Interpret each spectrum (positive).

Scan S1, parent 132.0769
strong (>30%): 132.0765 [precursor]
medium (5-30%): 90.0549 [C3H8NO2+ (CH2N2 lost)]
weak (<5%): 74.0233 [C2H4NO2+ (C2H6N2 lost)] 115.0466 88.0393 [C3H6NO2+ (CH4N2 lost)] 85.0229 87.0542 [C3H7N2O+ (CH3NO lost)] 85.0838 116.0351
Annotation?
Ion C4H10N3O2+, likely [M+H]+ of C4H9N3O2; structure open. It comes off at 1.8 min.
Chance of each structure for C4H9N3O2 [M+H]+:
Creatine, CN(CC(=O)O)C(=N)N (48%)
other (52%)

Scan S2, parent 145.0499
strong (>30%): 85.0280 [C4H5O2+ (C2H4O2 lost)] 145.0497 [precursor]
weak (<5%): 86.0290 87.0343
What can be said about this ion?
The ion is C6H9O4+. It comes off at 1.9 min.

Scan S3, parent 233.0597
strong (>30%): 76.0219 [C2H6NS+]
medium (5-30%): 84.0446 [C4H6NO+] 130.0482 142.0322 [C6H8NOS+ (C2H5NO3 lost)] 78.0151 77.0271 129.0624
weak (<5%): 83.0602 [C4H7N2+] 58.9937 88.0393 [C3H6NO2+]
Which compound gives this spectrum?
The ion is C8H13N2O4S+. It comes off at 2.0 min.
Chance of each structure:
gamma-Glutamylcysteine, NC(CCC(=O)NC(CS)C(=O)O)C(=O)O as [M+H-H2O]+ (30%)
PyroGlu-Cys, O=C1CCC(C(=O)NC(CS)C(=O)O)N1 as [M+H]+ (5%)
other (65%)

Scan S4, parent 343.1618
strong (>30%): 127.0866 [C6H11N2O+] 70.0652 [C4H8N+] 155.0817 [C7H11N2O2+]
medium (5-30%): 189.0884 [C10H11N3O+•] 128.0898 86.0594 [C4H8NO+]
weak (<5%): 129.0949 327.1378 231.0377 190.0836
What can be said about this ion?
Ion C14H23N4O6+, likely [M+H]+ of C14H22N4O6; structure open. Class: Carboxylic acids and derivatives. It comes off at 2.1 min.
Chance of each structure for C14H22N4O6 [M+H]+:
NCC(=O)N1CCCC1C(=O)N1CC(O)CC1C(=O)NCC(=O)O (in silico) (20%)
other (80%)

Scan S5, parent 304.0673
strong (>30%): 212.0557 [C9H10NO5+ (C2H4O4 lost)] 84.0436 [C4H6NO+] 194.0457 [C9H8NO4+] 130.0501 [C5H8NO3+] 156.0298 [C6H6NO4+]
medium (5-30%): 166.0499 [C8H8NO3+] 102.0539 [C4H8NO2+] 222.0396 [C10H8NO5+ (CH6O4 lost)] 138.0184 [C6H4NO3+] 144.0104
Annotation?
The ion is C11H14NO9+. It comes off at 2.3 min.
Chance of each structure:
O=C(O)CCC(C(=O)O)N1C(=O)CC(O)(CC(=O)O)C1=O as [M+H]+ (17%)
O=C(O)CCC(NC(=O)CC(O)(CC(=O)O)C(=O)O)C(=O)O as [M+H-H2O]+ (7%)
other (76%)

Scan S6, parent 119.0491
strong (>30%): 91.0546 [C7H7+ (CO lost)] 95.0484 77.0384 [C6H5+ (C2H2O lost)] 65.0374 [C5H5+ (C3H2O lost)] 119.0499 [precursor]
medium (5-30%): 103.0533 92.0562 93.0696 78.0419
weak (<5%): 56.0547
Which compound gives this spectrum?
The ion is C8H7O+. Possibly formed in the source. It comes off at 2.5 min.

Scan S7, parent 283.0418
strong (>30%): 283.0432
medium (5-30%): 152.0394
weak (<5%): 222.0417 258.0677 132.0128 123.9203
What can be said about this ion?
No annotation. It comes off at 3.1 min.

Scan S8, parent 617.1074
strong (>30%): 470.0531 599.0947 [C19H21F2N4O16+ (H2O lost)] 471.0557
medium (5-30%): 177.0362 [C7H7F2O3+] 524.0641 472.0577 367.0262 600.0975 601.0956 452.0418
Annotation?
Best formula C19H22F2N4O17 as [M+H]+; not identified further. It comes off at 3.3 min.

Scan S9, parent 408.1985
strong (>30%): 126.0543 [C6H8NO2+] 204.0865 [C8H14NO5+] 144.0652 [C6H10NO3+] 186.0744
medium (5-30%): 138.0549 [C7H8NO2+] 205.1198 [C11H15N3O+•] 159.1145 118.0852 [C5H12NO2+] 60.0431 169.0641 [C12H9O+]
What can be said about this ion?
Ion C16H30N3O9+, likely [M+H]+ of C16H29N3O9; structure open. Class: Organooxygen compounds. It comes off at 3.4 min.
Chance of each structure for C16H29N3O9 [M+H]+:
CC(=O)NC1C(OCC(N)C(=O)NC(C(=O)O)C(C)C)OC(CO)C(O)C1O (in silico) (20%)
other (80%)

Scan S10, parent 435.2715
strong (>30%): 218.1394 [C10H20NO4+]
medium (5-30%): 219.1423 85.0291 [C4H5O2+] 144.1028 [C7H14NO2+] 159.0629
weak (<5%): 60.0800 [C3H10N+] 162.0213 220.1438 126.0543 84.0430
Identity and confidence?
The ion is C20H39N2O8+. It comes off at 3.6 min.

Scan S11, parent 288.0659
strong (>30%): 242.0596 [C9H12N3O3S+ (CH2O2 lost)]
medium (5-30%): 167.0280 [C7H7N2OS+] 243.0606 185.0373 [C7H9N2O2S+] 196.0559 225.0335 [C9H9N2O3S+ (CH5NO2 lost)] 244.0536 196.0064 [C8H6NO3S+ (C2H8N2O2 lost)] 198.0480 84.0446 [C4H6NO+]
Annotation?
Ion C10H14N3O5S+, likely [M+H]+ of C10H13N3O5S; structure open. It comes off at 3.8 min.
Chance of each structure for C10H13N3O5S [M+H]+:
NC(CCc1nc(C(=O)NCC(=O)O)cs1)C(=O)O (34%)
other (66%)

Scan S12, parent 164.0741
strong (>30%): 164.0748 [precursor]
medium (5-30%): 104.0535 [C4H10NS+ (C2H4O2 lost)] 147.0476 [C6H11O2S+ (NH3 lost)]
weak (<5%): 56.0495 [C3H6N+] 123.0516 116.0725 87.0247 112.0858 105.0537
Identity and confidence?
The ion is C6H14NO2S+. Class: Carboxylic acids and derivatives. It comes off at 5.3 min.

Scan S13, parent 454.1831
strong (>30%): 316.1311 [C18H20O5+•] 183.0918 [C12H11N2+] 276.1226 [C15H18NO4+] 156.0813 [C11H10N+] 294.1303
medium (5-30%): 184.0764 [C12H10NO+] 258.1116 [C15H16NO3+] 276.0940 [C10H16N2O7+•] 275.1048 144.0824
Best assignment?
Ion C20H28N3O9+, likely [M+H]+ of C20H27N3O9; structure open. It comes off at 5.5 min.

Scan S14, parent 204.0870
strong (>30%): 144.0653 [C6H10NO3+ (C2H4O2 lost)] 98.0598 [C5H8NO+] 126.0554 [C6H8NO2+ (C2H6O3 lost)] 85.0278 [C4H5O2+] 96.0438 [C5H6NO+] 138.0544 [C7H8NO2+ (CH6O3 lost)]
medium (5-30%): 60.0431 84.0482 127.0331 60.0798 [C3H10N+]
Annotation?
The ion is C8H14NO5+. It comes off at 5.6 min.

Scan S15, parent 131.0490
strong (>30%): 131.0493 [precursor] 103.0534 [C8H7+ (CO lost)]
medium (5-30%): 86.0966
weak (<5%): 84.9604 77.0379 88.9843
What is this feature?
The ion is C9H7O+. It comes off at 5.6 min.
Chance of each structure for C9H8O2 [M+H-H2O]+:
Cinnamic acid, O=C(O)C=Cc1ccccc1 (30%)
other (70%)

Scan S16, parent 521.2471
strong (>30%): 116.0703 [C5H10NO2+] 203.1039 [C11H13N3O+•]
medium (5-30%): 186.0754 [C8H12NO4+] 204.0886 [C11H12N2O2+•] 126.0529 [C4H6N4O+•] 175.1086 [C7H15N2O3+] 138.0559 127.0430 318.1681 [C18H24NO4+] 130.0830
Which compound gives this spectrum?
Ion C21H37N4O11+, likely [M+H]+ of C21H36N4O11; structure open. It comes off at 5.9 min.

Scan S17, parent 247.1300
strong (>30%): 86.0962 [C5H12N+] 132.1011 [C6H14NO2+] 88.0392 [C3H6NO2+]
medium (5-30%): 166.0854 [C9H12NO2+ (CH7NO3 lost)] 212.0920 [C10H14NO4+ (H2O + NH3 lost)] 70.0269 98.0218 141.1067 201.1237 [C9H17N2O3+ (CH2O2 lost)] 129.1019 [C6H13N2O+]
What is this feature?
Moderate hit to aspartylleucine, CC(C)CC(NC(=O)C(N)CC(=O)O)C(=O)O; C10H18N2O5 as [M+H]+. The formula is firmer than the structure. It comes off at 6.6 min.

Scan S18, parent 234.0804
strong (>30%): 84.0806 [C5H10N+] 85.0279 [C4H5O2+] 86.0310 188.0718 87.0323 130.0860 [C6H12NO2+] 142.0662 88.0393 [C3H6NO2+]
medium (5-30%): 58.9938 [C2H3S+] 175.0866
What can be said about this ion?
Ion C9H16NO4S+, likely [M+H]+ of C9H15NO4S; structure open. It comes off at 6.8 min.
Chance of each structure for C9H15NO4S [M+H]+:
CC(C)CC1(C(=O)O)NC(C(=O)O)CS1 (in silico) (18%)
other (82%)

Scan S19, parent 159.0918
strong (>30%): 132.0810 [C9H10N+ (HCN lost)] 159.0922 [precursor] 142.0651 [C10H8N+ (NH3 lost)]
medium (5-30%): 130.0654 [C9H8N+ (CH3N lost)] 133.0839 117.0566 [C8H7N+•] 115.0530 [C9H7+ (CH4N2 lost)] 118.0631
weak (<5%): 143.0701 116.0483
Annotation?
Ion C10H11N2+, likely [M+H]+ of C10H10N2; structure open. It comes off at 7.2 min.
Chance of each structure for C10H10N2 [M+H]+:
1,2,3,4-tetrahydropyrrolo[2,3-b]indole, c1ccc2c3c([nH]c2c1)NCC3 (29%)
4-(1H-pyridin-4-ylidene)-1H-pyridine, C1=CC(=C2C=CNC=C2)C=CN1 (7%)
3-(aziridin-2-yl)-1H-indole, c1ccc2c(C3CN3)c[nH]c2c1 (5%)
1,2,3,4-tetrahydropyrrolo[3,4-b]indole, c1ccc2c3c([nH]c2c1)CNC3 (5%)
2-(1H-indol-3-yl)ethanimine, N=CCc1c[nH]c2ccccc12 (4%)
other (50%)

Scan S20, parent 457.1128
strong (>30%): 439.1008 [C17H20N4O8P+ (H2O lost)] 243.0877 359.1363 [C17H19N4O5+ (H3PO4 lost)]
medium (5-30%): 440.1001 457.1122 [precursor] 99.0433 [C5H7O2+] 414.1057 [C16H21N3O8P+ (HNCO lost)] 360.1449 421.0902 [C17H18N4O7P+ (2 H2O lost)] 415.1050
Identity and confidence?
Formula C17H21N4O9P, ion [M+H]+. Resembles flavin mononucleotide (Cc1cc2nc3c(=O)[nH]c(=O)nc-3n(CC(O)C(O)C(O)COP(=O)(O)O)c2cc1C) but not peak for peak; possibly an isomer. It comes off at 8.0 min.

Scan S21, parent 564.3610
strong (>30%): 89.0594 [C4H9O2+] 133.0867 [C6H13O3+]
medium (5-30%): 177.1141 [C11H15NO+•] 134.0885 86.0982 70.0637 87.0440 [C4H7O2+]
weak (<5%): 221.1370 [C10H21O5+] 90.0647 547.3361
Which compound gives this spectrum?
The ion is C24H54NO13+. Class: Organooxygen compounds. It comes off at 9.4 min.

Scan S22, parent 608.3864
strong (>30%): 89.0592 [C4H9O2+] 133.0854 [C6H13O3+]
medium (5-30%): 177.1134 [C11H15NO+•] 90.0632 131.0683 134.0885 87.0455
weak (<5%): 221.1383 [C10H21O5+] 73.0281 178.1164
What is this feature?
The ion is C26H58NO14+. It comes off at 9.6 min.

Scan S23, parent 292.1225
strong (>30%): 122.0264 [C3H8NO2S+] 153.0920 203.0743 [C9H15O3S+ (C3H7NO2 lost)] 99.0817 135.0812 [C9H11O+] 171.1015 [C9H15O3+] 99.0432 [C5H7O2+]
medium (5-30%): 107.0821 132.0129 292.1205 [precursor]
What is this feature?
Ion C12H22NO5S+, likely [M+H]+ of C12H21NO5S; structure open. It comes off at 9.9 min.

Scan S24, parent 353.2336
strong (>30%): 111.0442 [C6H7O2+] 101.0598 [C5H9O2+]
medium (5-30%): 129.0552 [C6H9O3+] 71.0854 [C5H11+] 91.0521 55.0546 [C4H7+] 67.0539 [C5H7+] 69.0683 93.0690 [C7H9+] 112.0487
Identity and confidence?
The ion is C20H33O5+. It comes off at 11.8 min.

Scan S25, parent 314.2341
strong (>30%): 85.0283 [C4H5O2+]
medium (5-30%): 314.2298 [precursor] 60.0798 [C3H10N+] 153.1263 [C10H17O+] 255.1612 111.1162 [C8H15+] 81.0713 171.0629
weak (<5%): 109.1024 59.0493
Best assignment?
The ion is C17H32NO4+. It comes off at 12.5 min.

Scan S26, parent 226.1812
strong (>30%): 97.1002 [C7H13+] 180.1731 [C12H22N+ (CH2O2 lost)] 69.0689 [C5H9+] 93.0697 [C7H9+] 83.0830 81.0698 [C6H9+] 95.0849 [C7H11+] 55.0547 [C4H7+] 163.1484 [C12H19+ (CH5NO2 lost)] 72.0837
Identity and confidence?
The ion is C13H24NO2+. It comes off at 13.1 min.

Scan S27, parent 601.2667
strong (>30%): 299.1397 [C17H19N2O3+] 300.1420
medium (5-30%): 303.1341 [C16H19N2O4+] 285.1249 301.1531 [C17H21N2O3+]
weak (<5%): 179.0459 [C8H7N2O3+] 302.1154 301.1195 104.1053 457.2749
Annotation?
The ion is C33H37N4O7+. It comes off at 13.7 min.

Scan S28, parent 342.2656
strong (>30%): 85.0283 [C4H5O2+] 342.2657 [precursor]
medium (5-30%): 60.0806 [C3H10N+] 283.1940 179.1410 144.1022 [C7H14NO2+]
weak (<5%): 181.1619 163.1473 [C12H19+] 83.0845 86.0306
What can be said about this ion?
[M]+ of C19H36NO4. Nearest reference: CAR 12:1; the fit is partial. The chain is known only by its carbons and double bonds. It comes off at 13.8 min.

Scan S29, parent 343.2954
strong (>30%): 240.2334 [C15H30NO+]
medium (5-30%): 241.2356 85.0267
weak (<5%): 86.0323 219.1343 165.1282 216.1102 81.0703 125.0898 60.0800
What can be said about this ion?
The ion is C19H39N2O3+. Class: Carboxylic acids and derivatives. It comes off at 14.0 min.

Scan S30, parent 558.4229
strong (>30%): 59.0485 [C3H7O+] 117.0921
medium (5-30%): 184.0734 [C9H12O4+•] 175.1318 [C9H19O3+] 104.1063 57.0332 [C3H5O+]
weak (<5%): 159.0618 118.0955 309.2258 233.1769
Best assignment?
PPG (9), CC(O)COC(C)COC(C)COC(C)COC(C)COC(C)COC(C)COC(C)COC(C)CO; C27H56O10, [M+NH4]+. No standard was run. Class: Organooxygen compounds. It comes off at 14.1 min.
Chance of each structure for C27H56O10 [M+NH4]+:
PPG (9), CC(O)COC(C)COC(C)COC(C)COC(C)COC(C)COC(C)COC(C)COC(C)CO (94%)
other (6%)

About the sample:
Source: Homo sapiens
Acquired on: 6545 Q-TOF LC/MS
Sample: material: lung cancer cell lysate; strain: A549
Data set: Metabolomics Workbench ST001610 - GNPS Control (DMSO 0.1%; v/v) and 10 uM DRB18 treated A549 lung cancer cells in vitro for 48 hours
